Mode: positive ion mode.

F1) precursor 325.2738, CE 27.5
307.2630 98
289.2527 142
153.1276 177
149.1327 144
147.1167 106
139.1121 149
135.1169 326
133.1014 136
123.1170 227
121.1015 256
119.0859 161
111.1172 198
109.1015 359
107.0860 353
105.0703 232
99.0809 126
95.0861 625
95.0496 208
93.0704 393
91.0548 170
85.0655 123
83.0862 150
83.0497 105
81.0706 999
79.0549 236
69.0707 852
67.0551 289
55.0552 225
Composition C20H37O3+; not identified further.
Peaks: 307.2630: C20H35O2+ (loss of H2O) | 289.2527: C20H33O+ (loss of 2 H2O) | 153.1276: C10H17O+ (loss of C10H20O2) | 149.1327: C11H17+ (loss of C9H20O3) | 147.1167: C11H15+ (loss of C9H22O3) | 139.1121: C9H15O+ (loss of C11H22O2) | 135.1169: C10H15+ (loss of C10H22O3) | 133.1014: C10H13+ (loss of C10H24O3) | 123.1170: C9H15+ | 121.1015: C9H13+ | 119.0859: C9H11+ | 111.1172: C8H15+ | 109.1015: C8H13+ | 107.0860: C8H11+ | 105.0703: C8H9+ | 99.0809: C6H11O+ | 95.0861: C7H11+ | 95.0496: C6H7O+ | 93.0704: C7H9+ | 91.0548: C7H7+ | 85.0655: C5H9O+ | 83.0862: C6H11+ | 83.0497: C5H7O+ | 81.0706: C6H9+ | 79.0549: C6H7+ | 69.0707: C5H9+ | 67.0551: C5H7+ | 55.0552: C4H7+

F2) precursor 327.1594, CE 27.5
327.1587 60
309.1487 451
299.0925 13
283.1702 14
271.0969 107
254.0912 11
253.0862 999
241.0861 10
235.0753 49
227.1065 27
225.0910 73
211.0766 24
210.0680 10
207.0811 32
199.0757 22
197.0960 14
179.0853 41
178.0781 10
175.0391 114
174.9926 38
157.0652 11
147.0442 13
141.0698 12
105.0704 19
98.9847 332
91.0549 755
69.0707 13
Ion C20H23O4+, likely [M+H]+ of C20H22O4; structure open. Likely class: Stilbenes.
Peaks: 327.1587: C20H23O4+ precursor | 309.1487: C20H21O3+ (loss of H2O) | 271.0969: C16H15O4+ (loss of C4H8) | 253.0862: C16H13O3+ (loss of C4H10O) | 225.0910: C15H13O2+ (loss of C5H10O2) | 179.0853: C14H11+ (loss of C6H12O4) | 175.0391: C10H7O3+ (loss of C10H16O) | 91.0549: C7H7+
Ranked candidates for C20H22O4 [M+H]+: CC(C)=CCc1c(O)cc(CCc2ccccc2)c(C(=O)O)c1O: 0.23 | CC1(C)CCc2c(O)cc(CCc3ccccc3)c(C(=O)O)c2O1 (in silico): 0.05 | not listed: 0.72

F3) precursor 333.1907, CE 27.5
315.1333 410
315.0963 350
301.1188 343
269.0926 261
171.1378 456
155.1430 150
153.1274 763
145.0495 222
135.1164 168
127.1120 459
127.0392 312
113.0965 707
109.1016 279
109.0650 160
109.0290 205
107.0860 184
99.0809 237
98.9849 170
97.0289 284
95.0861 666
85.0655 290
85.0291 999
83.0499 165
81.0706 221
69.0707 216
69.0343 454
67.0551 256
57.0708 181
Composition C16H29O7+; not identified further.
Peaks: 171.1378: C10H19O2+ (loss of C6H10O5) | 155.1430: C10H19O+ (loss of C6H10O6) | 153.1274: C10H17O+ (loss of C6H12O6) | 145.0495: C6H9O4+ (loss of C10H20O3) | 135.1164: C10H15+ (loss of C6H14O7) | 127.1120: C8H15O+ | 127.0392: C6H7O3+ | 113.0965: C7H13O+ | 109.1016: C8H13+ | 109.0650: C7H9O+ | 109.0290: C6H5O2+ | 107.0860: C8H11+ | 99.0809: C6H11O+ | 97.0289: C5H5O2+ | 95.0861: C7H11+ | 85.0655: C5H9O+ | 85.0291: C4H5O2+ | 83.0499: C5H7O+ | 81.0706: C6H9+ | 69.0707: C5H9+ | 69.0343: C4H5O+ | 67.0551: C5H7+ | 57.0708: C4H9+

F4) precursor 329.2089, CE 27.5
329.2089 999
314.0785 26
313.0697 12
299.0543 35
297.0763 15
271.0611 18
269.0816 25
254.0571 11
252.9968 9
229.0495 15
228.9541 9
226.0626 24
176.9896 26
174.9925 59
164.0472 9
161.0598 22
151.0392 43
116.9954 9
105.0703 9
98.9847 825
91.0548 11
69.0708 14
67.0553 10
Unknown.

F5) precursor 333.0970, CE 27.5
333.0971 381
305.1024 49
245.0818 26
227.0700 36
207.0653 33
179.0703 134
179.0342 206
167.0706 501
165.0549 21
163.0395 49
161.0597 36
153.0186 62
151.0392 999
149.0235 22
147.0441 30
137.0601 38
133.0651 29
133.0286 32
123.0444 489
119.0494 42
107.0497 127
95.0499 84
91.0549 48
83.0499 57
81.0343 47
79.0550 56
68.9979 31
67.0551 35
Ion C17H17O7+, likely [M+H]+ of C17H16O7; structure open. Likely class: Isoflavonoids.
Peaks: 333.0971: C17H17O7+ precursor | 305.1024: C16H17O6+ (loss of CO) | 179.0703: C10H11O3+ (loss of C7H6O4) | 179.0342: C9H7O4+ (loss of C8H10O3) | 167.0706: C9H11O3+ (loss of C8H6O4) | 163.0395: C9H7O3+ (loss of C8H10O4) | 153.0186: C7H5O4+ (loss of C10H12O3) | 151.0392: C8H7O3+ (loss of C9H10O4) | 123.0444: C7H7O2+ | 119.0494: C8H7O+ | 107.0497: C7H7O+ | 95.0499: C6H7O+ | 91.0549: C7H7+ | 83.0499: C5H7O+ | 81.0343: C5H5O+ | 79.0550: C6H7+

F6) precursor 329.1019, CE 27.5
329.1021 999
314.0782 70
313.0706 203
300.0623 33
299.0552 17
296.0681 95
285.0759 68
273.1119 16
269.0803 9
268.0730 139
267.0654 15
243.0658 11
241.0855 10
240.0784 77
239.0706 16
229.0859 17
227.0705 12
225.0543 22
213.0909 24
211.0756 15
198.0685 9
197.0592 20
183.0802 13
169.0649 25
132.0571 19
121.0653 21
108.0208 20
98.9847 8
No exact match. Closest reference: 7,9-dimethoxy-6-(4-methoxyphenyl)-[1,3]dioxolo[4,5-g]chromen-8-one, COc1ccc(-c2oc3cc4c(c(OC)c3c(=O)c2OC)OCO4)cc1 ([M+H]+ 357.0969), shifted by -27.9949 (-CO). 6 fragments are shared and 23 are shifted. Formula C18H16O6, [M+H]+. The link is tentative.
Peaks: 329.1021: C18H17O6+ precursor | 314.0782: C17H14O6+• | 313.0706: C17H13O6+ (loss of CH4) | 299.0552: C16H11O6+ (loss of C2H6) | 296.0681: C17H12O5+• | 285.0759: C16H13O5+ (loss of C2H4O) | 268.0730: C16H12O4+• | 267.0654: C16H11O4+ (loss of C2H6O2) | 243.0658: C14H11O4+ (loss of C4H6O2) | 240.0784: C15H12O3+• | 239.0706: C15H11O3+ (loss of C3H6O3) | 227.0705: C14H11O3+ (loss of C4H6O3) | 225.0543: C14H9O3+ (loss of C4H8O3) | 211.0756: C14H11O2+ (loss of C4H6O4) | 197.0592: C13H9O2+ (loss of C5H8O4) | 183.0802: C13H11O+ (loss of C5H6O5) | 169.0649: C12H9O+ (loss of C6H8O5) | 121.0653: C8H9O+

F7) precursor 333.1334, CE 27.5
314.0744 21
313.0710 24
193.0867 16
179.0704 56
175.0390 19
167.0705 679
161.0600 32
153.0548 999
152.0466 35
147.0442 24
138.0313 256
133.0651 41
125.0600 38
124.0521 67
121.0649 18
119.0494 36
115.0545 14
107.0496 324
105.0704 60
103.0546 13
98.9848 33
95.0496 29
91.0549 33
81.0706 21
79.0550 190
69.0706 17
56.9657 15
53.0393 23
Composition C18H21O6+; not identified further. Likely class: Isoflavonoids.
Peaks: 179.0704: C10H11O3+ (loss of C8H10O3) | 167.0705: C9H11O3+ (loss of C9H10O3) | 153.0548: C8H9O3+ (loss of C10H12O3) | 138.0313: C7H6O3+• | 133.0651: C9H9O+ | 107.0496: C7H7O+ | 105.0704: C8H9+ | 79.0550: C6H7+

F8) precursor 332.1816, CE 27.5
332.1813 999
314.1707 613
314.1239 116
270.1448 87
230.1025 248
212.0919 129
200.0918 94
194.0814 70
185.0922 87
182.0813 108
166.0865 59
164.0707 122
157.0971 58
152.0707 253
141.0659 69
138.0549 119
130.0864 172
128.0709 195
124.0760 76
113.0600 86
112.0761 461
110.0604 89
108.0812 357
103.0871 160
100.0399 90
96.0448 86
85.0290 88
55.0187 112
Best ion formula, uncertain: C14H26N3O6+.
Peaks: 332.1813: C14H26N3O6+ precursor | 314.1707: C14H24N3O5+ (loss of H2O) | 270.1448: C12H20N3O4+ (loss of C2H6O2) | 230.1025: C10H16NO5+ (loss of C4H10N2O) | 212.0919: C10H14NO4+ (loss of C4H12N2O2) | 200.0918: C9H14NO4+ (loss of C5H12N2O2) | 185.0922: C8H13N2O3+ (loss of C6H13NO3) | 182.0813: C9H12NO3+ (loss of C5H14N2O3) | 166.0865: C9H12NO2+ (loss of C5H14N2O4) | 164.0707: C9H10NO2+ (loss of C5H16N2O4) | 157.0971: C7H13N2O2+ (loss of C7H13NO4) | 152.0707: C8H10NO2+ (loss of C6H16N2O4) | 141.0659: C6H9N2O2+ (loss of C8H17NO4) | 138.0549: C7H8NO2+ (loss of C7H18N2O4) | 130.0864: C6H12NO2+ | 128.0709: C6H10NO2+ | 124.0760: C7H10NO+ | 113.0600: C6H9O2+ | 112.0761: C6H10NO+ | 110.0604: C6H8NO+ | 108.0812: C7H10N+ | 103.0871: C4H11N2O+ | 100.0399: C4H6NO2+ | 96.0448: C5H6NO+ | 85.0290: C4H5O2+ | 55.0187: C3H3O+

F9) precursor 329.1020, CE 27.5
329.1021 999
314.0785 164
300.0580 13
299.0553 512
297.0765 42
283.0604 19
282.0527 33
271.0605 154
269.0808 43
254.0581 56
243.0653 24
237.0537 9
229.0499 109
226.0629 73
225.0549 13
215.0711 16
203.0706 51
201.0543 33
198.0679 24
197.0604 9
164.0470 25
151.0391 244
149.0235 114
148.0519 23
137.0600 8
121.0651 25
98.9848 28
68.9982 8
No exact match. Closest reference: 3,7-Dihydroxy-3',4'-dimethoxyflavone, COc1ccc(-c2oc3cc(O)ccc3c(=O)c2O)cc1OC ([M+H]+ 315.0863), shifted by +14.0157 (+CH2). (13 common, 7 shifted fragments) So [M+H]+ of C18H16O6. The formula is firmer than the structure. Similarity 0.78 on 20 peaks.
Peaks: 329.1021: C18H17O6+ precursor | 314.0785: C17H14O6+• | 299.0553: C16H11O6+ (loss of C2H6) | 297.0765: C17H13O5+ (loss of CH4O) | 283.0604: C16H11O5+ (loss of C2H6O) | 271.0605: C15H11O5+ (loss of C3H6O) | 269.0808: C16H13O4+ (loss of C2H4O2) | 254.0581: C15H10O4+• | 243.0653: C14H11O4+ (loss of C4H6O2) | 229.0499: C13H9O4+ (loss of C5H8O2) | 226.0629: C14H10O3+• | 225.0549: C14H9O3+ (loss of C4H8O3) | 215.0711: C13H11O3+ (loss of C5H6O3) | 197.0604: C13H9O2+ (loss of C5H8O4) | 151.0391: C8H7O3+ (loss of C10H10O3) | 149.0235: C8H5O3+ (loss of C10H12O3) | 137.0600: C8H9O2+ (loss of C10H8O4)

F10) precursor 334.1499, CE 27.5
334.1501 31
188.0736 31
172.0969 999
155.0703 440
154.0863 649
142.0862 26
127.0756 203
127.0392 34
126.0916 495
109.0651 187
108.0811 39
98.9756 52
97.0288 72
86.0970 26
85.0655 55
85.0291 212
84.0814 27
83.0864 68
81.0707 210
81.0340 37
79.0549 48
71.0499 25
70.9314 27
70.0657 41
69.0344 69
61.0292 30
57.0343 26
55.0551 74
Composition C14H24NO8+; not identified further.
Peaks: 334.1501: C14H24NO8+ precursor | 172.0969: C8H14NO3+ (loss of C6H10O5) | 155.0703: C8H11O3+ (loss of C6H13NO5) | 154.0863: C8H12NO2+ (loss of C6H12O6) | 127.0756: C7H11O2+ | 126.0916: C7H12NO+ | 109.0651: C7H9O+ | 97.0288: C5H5O2+ | 85.0655: C5H9O+ | 85.0291: C4H5O2+ | 83.0864: C6H11+ | 81.0707: C6H9+ | 79.0549: C6H7+ | 70.0657: C4H8N+ | 69.0344: C4H5O+ | 55.0551: C4H7+

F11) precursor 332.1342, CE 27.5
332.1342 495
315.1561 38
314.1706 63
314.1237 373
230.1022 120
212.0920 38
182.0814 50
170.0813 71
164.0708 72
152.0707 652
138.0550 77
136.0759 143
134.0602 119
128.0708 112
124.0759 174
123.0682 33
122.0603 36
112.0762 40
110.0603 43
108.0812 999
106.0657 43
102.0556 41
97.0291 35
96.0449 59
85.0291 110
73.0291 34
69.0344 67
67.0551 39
Composition C14H22NO8+; not identified further. Likely class: Pyridines and derivatives.
Peaks: 332.1342: C14H22NO8+ precursor | 314.1237: C14H20NO7+ (loss of H2O) | 230.1022: C10H16NO5+ (loss of C4H6O3) | 182.0814: C9H12NO3+ (loss of C5H10O5) | 170.0813: C8H12NO3+ (loss of C6H10O5) | 164.0708: C9H10NO2+ (loss of C5H12O6) | 152.0707: C8H10NO2+ (loss of C6H12O6) | 138.0550: C7H8NO2+ (loss of C7H14O6) | 136.0759: C8H10NO+ (loss of C6H12O7) | 134.0602: C8H8NO+ (loss of C6H14O7) | 128.0708: C6H10NO2+ | 124.0759: C7H10NO+ | 112.0762: C6H10NO+ | 110.0603: C6H8NO+ | 108.0812: C7H10N+ | 106.0657: C7H8N+ | 102.0556: C4H8NO2+ | 96.0449: C5H6NO+ | 85.0291: C4H5O2+ | 69.0344: C4H5O+

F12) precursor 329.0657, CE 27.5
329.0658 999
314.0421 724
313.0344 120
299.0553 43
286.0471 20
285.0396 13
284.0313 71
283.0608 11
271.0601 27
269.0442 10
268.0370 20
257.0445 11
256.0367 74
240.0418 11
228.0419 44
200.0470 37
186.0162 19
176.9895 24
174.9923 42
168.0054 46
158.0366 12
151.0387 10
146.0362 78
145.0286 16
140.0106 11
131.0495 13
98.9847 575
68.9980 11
No annotation.

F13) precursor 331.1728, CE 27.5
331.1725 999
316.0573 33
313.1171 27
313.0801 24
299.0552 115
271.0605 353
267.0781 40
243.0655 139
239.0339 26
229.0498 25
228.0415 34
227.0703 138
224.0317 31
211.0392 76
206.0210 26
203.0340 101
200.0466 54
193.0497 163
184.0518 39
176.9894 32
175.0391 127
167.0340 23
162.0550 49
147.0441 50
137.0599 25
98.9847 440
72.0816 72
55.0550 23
Unknown.

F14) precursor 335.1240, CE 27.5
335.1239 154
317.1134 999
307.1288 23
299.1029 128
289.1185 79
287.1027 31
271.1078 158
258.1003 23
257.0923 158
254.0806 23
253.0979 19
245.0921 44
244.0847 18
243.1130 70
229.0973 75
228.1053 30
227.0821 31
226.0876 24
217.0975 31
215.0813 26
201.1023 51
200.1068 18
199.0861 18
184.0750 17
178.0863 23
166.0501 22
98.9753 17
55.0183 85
Composition C16H19N2O6+; not identified further.
Peaks: 335.1239: C16H19N2O6+ precursor | 317.1134: C16H17N2O5+ (loss of H2O) | 299.1029: C16H15N2O4+ (loss of 2 H2O) | 289.1185: C15H17N2O4+ (loss of CH2O2) | 271.1078: C15H15N2O3+ (loss of CH2O2 + H2O) | 257.0923: C14H13N2O3+ (loss of C2H6O3) | 245.0921: C13H13N2O3+ (loss of C3H6O3) | 243.1130: C14H15N2O2+ (loss of C2H4O4) | 229.0973: C13H13N2O2+ (loss of C3H6O4) | 201.1023: C12H13N2O+ (loss of C4H6O5) | 55.0183: C3H3O+

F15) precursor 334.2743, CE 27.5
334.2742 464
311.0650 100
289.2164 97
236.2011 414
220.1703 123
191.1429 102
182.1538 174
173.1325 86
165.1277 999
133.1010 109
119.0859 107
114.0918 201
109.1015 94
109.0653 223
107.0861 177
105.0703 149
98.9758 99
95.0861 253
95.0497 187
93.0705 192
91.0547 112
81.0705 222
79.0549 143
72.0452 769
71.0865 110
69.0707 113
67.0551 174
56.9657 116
Composition C21H36NO2+; not identified further.
Peaks: 334.2742: C21H36NO2+ precursor | 289.2164: C19H29O2+ (loss of C2H7N) | 236.2011: C15H26NO+ (loss of C6H10O) | 220.1703: C14H22NO+ (loss of C7H14O) | 191.1429: C13H19O+ (loss of C8H17NO) | 182.1538: C11H20NO+ (loss of C10H16O) | 173.1325: C13H17+ (loss of C8H19NO2) | 165.1277: C11H17O+ (loss of C10H19NO) | 133.1010: C10H13+ | 119.0859: C9H11+ | 114.0918: C6H12NO+ | 109.1015: C8H13+ | 109.0653: C7H9O+ | 107.0861: C8H11+ | 105.0703: C8H9+ | 95.0861: C7H11+ | 95.0497: C6H7O+ | 93.0705: C7H9+ | 91.0547: C7H7+ | 81.0705: C6H9+ | 79.0549: C6H7+ | 72.0452: C3H6NO+ | 71.0865: C5H11+ | 69.0707: C5H9+ | 67.0551: C5H7+

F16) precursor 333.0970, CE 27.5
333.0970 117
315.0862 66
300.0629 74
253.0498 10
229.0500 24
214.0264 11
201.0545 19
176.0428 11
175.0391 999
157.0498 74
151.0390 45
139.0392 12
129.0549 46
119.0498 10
Ion C17H17O7+, likely [M+H]+ of C17H16O7; structure open. Likely class: Benzodioxoles.
Peaks: 333.0970: C17H17O7+ precursor | 315.0862: C17H15O6+ (loss of H2O) | 175.0391: C10H7O3+ (loss of C7H10O4) | 157.0498: C7H9O4+ (loss of C10H8O3) | 151.0390: C8H7O3+ (loss of C9H10O4) | 129.0549: C6H9O3+
Ranked candidates for C17H16O7 [M+H]+: COC1OC2=CC(=O)CCC2(O)C2Oc3cc4c(cc3C12)OCO4: 0.05 | COC1=CC(=O)CC(O)C1(O)C(=O)C=Cc1ccc2c(c1)OCO2 (in silico): 0.05 | not listed: 0.90

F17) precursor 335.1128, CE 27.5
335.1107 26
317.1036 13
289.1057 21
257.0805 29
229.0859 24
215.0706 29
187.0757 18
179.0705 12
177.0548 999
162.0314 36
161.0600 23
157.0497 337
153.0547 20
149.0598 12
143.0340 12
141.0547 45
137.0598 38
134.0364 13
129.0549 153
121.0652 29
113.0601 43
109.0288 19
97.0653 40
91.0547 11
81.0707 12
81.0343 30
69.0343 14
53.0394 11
Ion C17H19O7+, likely [M+H]+ of C17H18O7; structure open.
Peaks: 335.1107: C17H19O7+ precursor | 177.0548: C10H9O3+ (loss of C7H10O4) | 157.0497: C7H9O4+ (loss of C10H10O3) | 141.0547: C7H9O3+ (loss of C10H10O4) | 129.0549: C6H9O3+ | 113.0601: C6H9O2+ | 97.0653: C6H9O+

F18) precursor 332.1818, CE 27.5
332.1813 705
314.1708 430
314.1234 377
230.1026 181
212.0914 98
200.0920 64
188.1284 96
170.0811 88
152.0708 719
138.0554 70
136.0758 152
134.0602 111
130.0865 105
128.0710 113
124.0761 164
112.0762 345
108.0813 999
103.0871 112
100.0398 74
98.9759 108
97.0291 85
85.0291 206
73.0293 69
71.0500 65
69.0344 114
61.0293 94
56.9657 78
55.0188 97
Best ion formula, uncertain: C14H26N3O6+.
Peaks: 332.1813: C14H26N3O6+ precursor | 314.1708: C14H24N3O5+ (loss of H2O) | 230.1026: C10H16NO5+ (loss of C4H10N2O) | 212.0914: C10H14NO4+ (loss of C4H12N2O2) | 200.0920: C9H14NO4+ (loss of C5H12N2O2) | 188.1284: C9H18NO3+ (loss of C5H8N2O3) | 170.0811: C8H12NO3+ (loss of C6H14N2O3) | 152.0708: C8H10NO2+ (loss of C6H16N2O4) | 138.0554: C7H8NO2+ (loss of C7H18N2O4) | 136.0758: C8H10NO+ (loss of C6H16N2O5) | 134.0602: C8H8NO+ (loss of C6H18N2O5) | 130.0865: C6H12NO2+ | 128.0710: C6H10NO2+ | 124.0761: C7H10NO+ | 112.0762: C6H10NO+ | 108.0813: C7H10N+ | 103.0871: C4H11N2O+ | 100.0398: C4H6NO2+ | 97.0291: C5H5O2+ | 85.0291: C4H5O2+ | 73.0293: C3H5O2+ | 71.0500: C4H7O+ | 69.0344: C4H5O+ | 61.0293: C2H5O2+ | 55.0188: C3H3O+

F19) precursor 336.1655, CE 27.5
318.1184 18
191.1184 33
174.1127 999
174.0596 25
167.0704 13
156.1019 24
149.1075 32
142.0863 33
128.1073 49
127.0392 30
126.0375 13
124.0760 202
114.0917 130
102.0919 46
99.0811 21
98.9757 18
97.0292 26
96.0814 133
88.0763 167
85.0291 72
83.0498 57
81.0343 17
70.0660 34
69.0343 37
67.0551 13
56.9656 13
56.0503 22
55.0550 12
Ion C14H26NO8+, likely [M+H]+ of C14H25NO8; structure open.
Peaks: 174.1127: C8H16NO3+ (loss of C6H10O5) | 128.1073: C7H14NO+ | 124.0760: C7H10NO+ | 114.0917: C6H12NO+ | 102.0919: C5H12NO+ | 96.0814: C6H10N+ | 88.0763: C4H10NO+ | 85.0291: C4H5O2+ | 83.0498: C5H7O+

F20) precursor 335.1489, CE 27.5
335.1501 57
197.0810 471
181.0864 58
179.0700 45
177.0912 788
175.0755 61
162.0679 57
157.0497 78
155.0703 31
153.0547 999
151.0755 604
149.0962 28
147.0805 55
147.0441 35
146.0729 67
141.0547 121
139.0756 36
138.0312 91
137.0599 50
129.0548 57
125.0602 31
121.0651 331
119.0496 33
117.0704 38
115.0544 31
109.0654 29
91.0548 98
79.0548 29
Ion C18H23O6+, likely [M+H]+ of C18H22O6; structure open.
Peaks: 335.1501: C18H23O6+ precursor | 197.0810: C10H13O4+ (loss of C8H10O2) | 181.0864: C10H13O3+ (loss of C8H10O3) | 179.0700: C10H11O3+ (loss of C8H12O3) | 177.0912: C11H13O2+ (loss of C7H10O4) | 175.0755: C11H11O2+ (loss of C7H12O4) | 157.0497: C7H9O4+ (loss of C11H14O2) | 153.0547: C8H9O3+ (loss of C10H14O3) | 151.0755: C9H11O2+ (loss of C9H12O4) | 147.0805: C10H11O+ (loss of C8H12O5) | 141.0547: C7H9O3+ (loss of C11H14O3) | 137.0599: C8H9O2+ (loss of C10H14O4) | 129.0548: C6H9O3+ | 121.0651: C8H9O+ | 91.0548: C7H7+

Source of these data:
Organism listed for the study: Amorpha fruticosa
Acquired on: Q Exactive
Title: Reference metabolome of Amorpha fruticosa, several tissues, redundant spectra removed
